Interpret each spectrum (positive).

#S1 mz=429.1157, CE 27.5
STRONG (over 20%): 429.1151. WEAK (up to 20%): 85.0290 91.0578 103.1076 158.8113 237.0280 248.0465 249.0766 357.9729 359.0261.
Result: No confident match or formula.

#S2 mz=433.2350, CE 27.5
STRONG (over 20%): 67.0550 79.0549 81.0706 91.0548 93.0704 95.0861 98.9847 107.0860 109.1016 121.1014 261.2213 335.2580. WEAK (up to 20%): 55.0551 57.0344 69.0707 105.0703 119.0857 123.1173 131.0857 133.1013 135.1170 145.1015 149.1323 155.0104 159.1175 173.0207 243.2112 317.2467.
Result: C21H38O7P+; most likely C21H37O7P as [M+H]+. No structure assigned. Likely class: Glycerophospholipids.
Peaks: 55.0551: C4H7+; 57.0344: C3H5O+; 67.0550: C5H7+; 69.0707: C5H9+; 79.0549: C6H7+; 81.0706: C6H9+; 91.0548: C7H7+; 93.0704: C7H9+; 95.0861: C7H11+; 98.9847: H4O4P+; 105.0703: C8H9+; 107.0860: C8H11+; 109.1016: C8H13+; 119.0857: C9H11+; 121.1014: C9H13+; 123.1173: C9H15+; 131.0857: C10H11+; 133.1013: C10H13+; 135.1170: C10H15+; 145.1015: C11H13+; 149.1323: C11H17+; 155.0104: C3H8O5P+; 159.1175: C12H15+; 173.0207: C3H10O6P+; 243.2112: C18H27+ (loss of C3H11O7P); 261.2213: C18H29O+ (loss of C3H9O6P); 335.2580: C21H35O3+ (loss of H3PO4)

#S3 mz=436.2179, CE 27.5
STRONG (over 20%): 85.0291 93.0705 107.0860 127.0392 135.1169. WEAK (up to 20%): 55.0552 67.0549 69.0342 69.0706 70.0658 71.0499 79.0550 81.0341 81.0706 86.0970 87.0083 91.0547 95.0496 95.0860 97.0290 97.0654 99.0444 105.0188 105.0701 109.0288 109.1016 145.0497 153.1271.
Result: C19H34NO10+; most likely C19H30O10 as [M+NH4]+. No structure assigned.
Possible structures for C19H30O10 [M+NH4]+ (probability): CC(C)C1=CC(OC2OC(COC(=O)CC(=O)O)C(O)C(O)C2O)C(C)(O)CC1 (10%); CC(C)C1=C(OC2OC(COC(=O)CC(=O)O)C(O)C(O)C2O)CC(C)(O)CC1 (4%); other (86%)
Peaks: 55.0552: C4H7+; 67.0549: C5H7+; 69.0342: C4H5O+; 69.0706: C5H9+; 71.0499: C4H7O+; 79.0550: C6H7+; 81.0341: C5H5O+; 81.0706: C6H9+; 85.0291: C4H5O2+; 87.0083: C3H3O3+; 91.0547: C7H7+; 93.0705: C7H9+; 95.0496: C6H7O+; 95.0860: C7H11+; 97.0290: C5H5O2+; 97.0654: C6H9O+; 99.0444: C5H7O2+; 105.0188: C3H5O4+; 105.0701: C8H9+; 107.0860: C8H11+; 109.0288: C6H5O2+; 109.1016: C8H13+; 127.0392: C6H7O3+; 135.1169: C10H15+; 145.0497: C6H9O4+; 153.1271: C10H17O+

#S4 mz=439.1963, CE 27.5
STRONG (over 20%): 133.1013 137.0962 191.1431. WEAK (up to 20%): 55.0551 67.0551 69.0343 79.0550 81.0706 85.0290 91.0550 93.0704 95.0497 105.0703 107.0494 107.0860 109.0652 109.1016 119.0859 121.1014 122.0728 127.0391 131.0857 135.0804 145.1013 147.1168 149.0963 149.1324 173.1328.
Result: Ion formula C22H31O9+; adduct and structure open.
Peaks: 69.0343: C4H5O+; 79.0550: C6H7+; 81.0706: C6H9+; 85.0290: C4H5O2+; 91.0550: C7H7+; 93.0704: C7H9+; 95.0497: C6H7O+; 105.0703: C8H9+; 107.0860: C8H11+; 109.1016: C8H13+; 119.0859: C9H11+; 121.1014: C9H13+; 133.1013: C10H13+; 135.0804: C9H11O+; 137.0962: C9H13O+; 145.1013: C11H13+; 149.0963: C10H13O+; 149.1324: C11H17+; 173.1328: C13H17+; 191.1431: C13H19O+

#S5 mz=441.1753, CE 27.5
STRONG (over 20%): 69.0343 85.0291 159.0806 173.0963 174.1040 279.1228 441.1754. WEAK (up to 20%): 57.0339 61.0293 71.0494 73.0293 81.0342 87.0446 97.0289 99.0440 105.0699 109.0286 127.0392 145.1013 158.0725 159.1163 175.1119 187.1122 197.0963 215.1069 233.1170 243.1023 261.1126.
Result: C21H29O10+; most likely C21H28O10 as [M+H]+. No structure assigned.
Peaks: 57.0339: C3H5O+; 61.0293: C2H5O2+; 69.0343: C4H5O+; 73.0293: C3H5O2+; 81.0342: C5H5O+; 85.0291: C4H5O2+; 87.0446: C4H7O2+; 97.0289: C5H5O2+; 109.0286: C6H5O2+; 127.0392: C6H7O3+; 145.1013: C11H13+; 159.0806: C11H11O+; 159.1163: C12H15+; 173.0963: C12H13O+; 174.1040: C12H14O+•; 175.1119: C12H15O+; 187.1122: C13H15O+; 197.0963: C14H13O+; 215.1069: C14H15O2+; 233.1170: C14H17O3+; 243.1023: C15H15O3+ (loss of C6H14O7); 261.1126: C15H17O4+ (loss of C6H12O6); 279.1228: C15H19O5+ (loss of C6H10O5); 441.1754: C21H29O10+ precursor

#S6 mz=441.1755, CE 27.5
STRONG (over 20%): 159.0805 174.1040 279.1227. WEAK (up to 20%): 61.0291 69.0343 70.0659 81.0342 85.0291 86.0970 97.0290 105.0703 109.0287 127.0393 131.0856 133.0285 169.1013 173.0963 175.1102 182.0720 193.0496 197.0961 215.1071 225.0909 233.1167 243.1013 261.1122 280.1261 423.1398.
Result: C21H29O10+; most likely C21H28O10 as [M+H]+. No structure assigned.
Peaks: 69.0343: C4H5O+; 85.0291: C4H5O2+; 97.0290: C5H5O2+; 127.0393: C6H7O3+; 131.0856: C10H11+; 159.0805: C11H11O+; 173.0963: C12H13O+; 174.1040: C12H14O+•; 193.0496: C10H9O4+; 197.0961: C14H13O+; 225.0909: C15H13O2+; 243.1013: C15H15O3+ (loss of C6H14O7); 261.1122: C15H17O4+ (loss of C6H12O6); 279.1227: C15H19O5+ (loss of C6H10O5)

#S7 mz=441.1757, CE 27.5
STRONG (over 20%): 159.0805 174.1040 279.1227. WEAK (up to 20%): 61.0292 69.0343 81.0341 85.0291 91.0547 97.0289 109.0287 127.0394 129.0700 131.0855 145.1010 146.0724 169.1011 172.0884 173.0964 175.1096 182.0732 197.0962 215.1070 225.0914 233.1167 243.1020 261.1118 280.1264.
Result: C21H29O10+; most likely C21H28O10 as [M+H]+. No structure assigned.
Peaks: 69.0343: C4H5O+; 85.0291: C4H5O2+; 97.0289: C5H5O2+; 131.0855: C10H11+; 159.0805: C11H11O+; 173.0964: C12H13O+; 174.1040: C12H14O+•; 197.0962: C14H13O+; 243.1020: C15H15O3+ (loss of C6H14O7); 261.1118: C15H17O4+ (loss of C6H12O6); 279.1227: C15H19O5+ (loss of C6H10O5)

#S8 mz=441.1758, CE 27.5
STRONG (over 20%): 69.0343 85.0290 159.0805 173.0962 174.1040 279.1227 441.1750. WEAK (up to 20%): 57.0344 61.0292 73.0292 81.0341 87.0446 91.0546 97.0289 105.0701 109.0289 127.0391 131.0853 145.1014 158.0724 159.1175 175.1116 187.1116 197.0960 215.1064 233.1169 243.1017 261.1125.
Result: C21H29O10+; most likely C21H28O10 as [M+H]+. No structure assigned.
Peaks: 57.0344: C3H5O+; 61.0292: C2H5O2+; 69.0343: C4H5O+; 73.0292: C3H5O2+; 81.0341: C5H5O+; 85.0290: C4H5O2+; 87.0446: C4H7O2+; 91.0546: C7H7+; 97.0289: C5H5O2+; 105.0701: C8H9+; 109.0289: C6H5O2+; 127.0391: C6H7O3+; 131.0853: C10H11+; 145.1014: C11H13+; 159.0805: C11H11O+; 159.1175: C12H15+; 173.0962: C12H13O+; 174.1040: C12H14O+•; 175.1116: C12H15O+; 187.1116: C13H15O+; 197.0960: C14H13O+; 215.1064: C14H15O2+; 233.1169: C14H17O3+; 243.1017: C15H15O3+ (loss of C6H14O7); 261.1125: C15H17O4+ (loss of C6H12O6); 279.1227: C15H19O5+ (loss of C6H10O5); 441.1750: C21H29O10+ precursor

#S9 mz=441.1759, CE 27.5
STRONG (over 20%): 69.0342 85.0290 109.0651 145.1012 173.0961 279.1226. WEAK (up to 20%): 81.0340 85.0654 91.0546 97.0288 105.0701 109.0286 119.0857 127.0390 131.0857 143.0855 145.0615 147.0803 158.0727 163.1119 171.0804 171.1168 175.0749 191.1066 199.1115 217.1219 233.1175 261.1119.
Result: C21H29O10+; most likely C21H28O10 as [M+H]+. No structure assigned.
Peaks: 69.0342: C4H5O+; 81.0340: C5H5O+; 85.0290: C4H5O2+; 85.0654: C5H9O+; 91.0546: C7H7+; 97.0288: C5H5O2+; 105.0701: C8H9+; 109.0286: C6H5O2+; 109.0651: C7H9O+; 119.0857: C9H11+; 127.0390: C6H7O3+; 131.0857: C10H11+; 143.0855: C11H11+; 145.1012: C11H13+; 147.0803: C10H11O+; 163.1119: C11H15O+; 171.0804: C12H11O+; 171.1168: C13H15+; 173.0961: C12H13O+; 175.0749: C11H11O2+; 191.1066: C12H15O2+; 199.1115: C14H15O+; 217.1219: C14H17O2+; 233.1175: C14H17O3+; 261.1119: C15H17O4+ (loss of C6H12O6); 279.1226: C15H19O5+ (loss of C6H10O5)

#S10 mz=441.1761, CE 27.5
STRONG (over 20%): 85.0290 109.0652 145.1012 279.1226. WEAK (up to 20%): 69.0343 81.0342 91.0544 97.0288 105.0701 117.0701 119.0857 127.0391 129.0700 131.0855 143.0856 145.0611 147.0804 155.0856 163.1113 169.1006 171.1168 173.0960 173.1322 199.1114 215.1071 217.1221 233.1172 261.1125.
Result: C21H29O10+; most likely C21H28O10 as [M+H]+. No structure assigned.
Peaks: 69.0343: C4H5O+; 81.0342: C5H5O+; 85.0290: C4H5O2+; 91.0544: C7H7+; 97.0288: C5H5O2+; 105.0701: C8H9+; 109.0652: C7H9O+; 117.0701: C9H9+; 119.0857: C9H11+; 127.0391: C6H7O3+; 129.0700: C10H9+; 131.0855: C10H11+; 143.0856: C11H11+; 145.1012: C11H13+; 147.0804: C10H11O+; 155.0856: C12H11+; 163.1113: C11H15O+; 169.1006: C13H13+; 171.1168: C13H15+; 173.0960: C12H13O+; 173.1322: C13H17+; 199.1114: C14H15O+; 215.1071: C14H15O2+; 217.1221: C14H17O2+; 233.1172: C14H17O3+; 261.1125: C15H17O4+ (loss of C6H12O6); 279.1226: C15H19O5+ (loss of C6H10O5)

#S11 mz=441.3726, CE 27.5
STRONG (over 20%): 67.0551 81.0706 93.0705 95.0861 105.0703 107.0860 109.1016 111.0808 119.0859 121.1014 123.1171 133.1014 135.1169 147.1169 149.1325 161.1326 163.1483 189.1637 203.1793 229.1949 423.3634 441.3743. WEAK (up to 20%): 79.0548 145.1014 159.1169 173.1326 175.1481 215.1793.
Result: Ion formula C30H49O2+; adduct and structure open.
Possible structures for C30H48O2 [M+H]+ (probability): allobetulone, CC1(C)CCC23CCC4(C)C(CCC5C6(C)CCC(=O)C(C)(C)C6CCC54C)C2C1OC3 (8%); Betulinaldehyde, C=C(C)C1CCC2(C=O)CCC3(C)C(CCC4C5(C)CCC(O)C(C)(C)C5CCC43C)C12 (4%); CC1(C)CCC23CCC4(C)C(CCC5C6(C)C(=O)CCC(C)(C)C6CCC54C)C2C1OC3 (4%); C=C(C=O)C1CCC2(C)CCC3(C)C(CCC4C5(C)CCC(O)C(C)(C)C5CCC43C)C12 (3%); other (81%)
Peaks: 67.0551: C5H7+; 79.0548: C6H7+; 81.0706: C6H9+; 93.0705: C7H9+; 95.0861: C7H11+; 105.0703: C8H9+; 107.0860: C8H11+; 109.1016: C8H13+; 111.0808: C7H11O+; 119.0859: C9H11+; 121.1014: C9H13+; 123.1171: C9H15+; 133.1014: C10H13+; 135.1169: C10H15+; 145.1014: C11H13+; 147.1169: C11H15+; 149.1325: C11H17+; 159.1169: C12H15+; 161.1326: C12H17+; 163.1483: C12H19+; 173.1326: C13H17+; 175.1481: C13H19+; 189.1637: C14H21+; 203.1793: C15H23+; 215.1793: C16H23+; 229.1949: C17H25+; 423.3634: C30H47O+ (loss of H2O); 441.3743: C30H49O2+ precursor

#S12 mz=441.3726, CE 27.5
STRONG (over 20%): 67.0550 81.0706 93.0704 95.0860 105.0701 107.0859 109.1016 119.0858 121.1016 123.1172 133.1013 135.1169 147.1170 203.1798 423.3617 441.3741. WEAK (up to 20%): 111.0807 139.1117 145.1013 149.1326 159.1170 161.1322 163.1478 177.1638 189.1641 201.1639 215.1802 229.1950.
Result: Ion formula C30H49O2+; adduct and structure open. Likely class: Prenol lipids.
Possible structures for C30H48O2 [M+H]+ (probability): allobetulone, CC1(C)CCC23CCC4(C)C(CCC5C6(C)CCC(=O)C(C)(C)C6CCC54C)C2C1OC3 (8%); Betulinaldehyde, C=C(C)C1CCC2(C=O)CCC3(C)C(CCC4C5(C)CCC(O)C(C)(C)C5CCC43C)C12 (4%); CC1(C)CCC23CCC4(C)C(CCC5C6(C)C(=O)CCC(C)(C)C6CCC54C)C2C1OC3 (4%); C=C(C=O)C1CCC2(C)CCC3(C)C(CCC4C5(C)CCC(O)C(C)(C)C5CCC43C)C12 (3%); other (81%)
Peaks: 67.0550: C5H7+; 81.0706: C6H9+; 93.0704: C7H9+; 95.0860: C7H11+; 105.0701: C8H9+; 107.0859: C8H11+; 109.1016: C8H13+; 111.0807: C7H11O+; 119.0858: C9H11+; 121.1016: C9H13+; 123.1172: C9H15+; 133.1013: C10H13+; 135.1169: C10H15+; 139.1117: C9H15O+; 145.1013: C11H13+; 147.1170: C11H15+; 149.1326: C11H17+; 159.1170: C12H15+; 161.1322: C12H17+; 163.1478: C12H19+; 177.1638: C13H21+; 189.1641: C14H21+; 201.1639: C15H21+; 203.1798: C15H23+; 215.1802: C16H23+; 229.1950: C17H25+; 441.3741: C30H49O2+ precursor

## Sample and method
Organism listed for the study: Taraxacum mongolicum
Acquired on: Q Exactive
Study: Reference metabolome of Taraxacum mongolicum, several tissues, redundant spectra removed
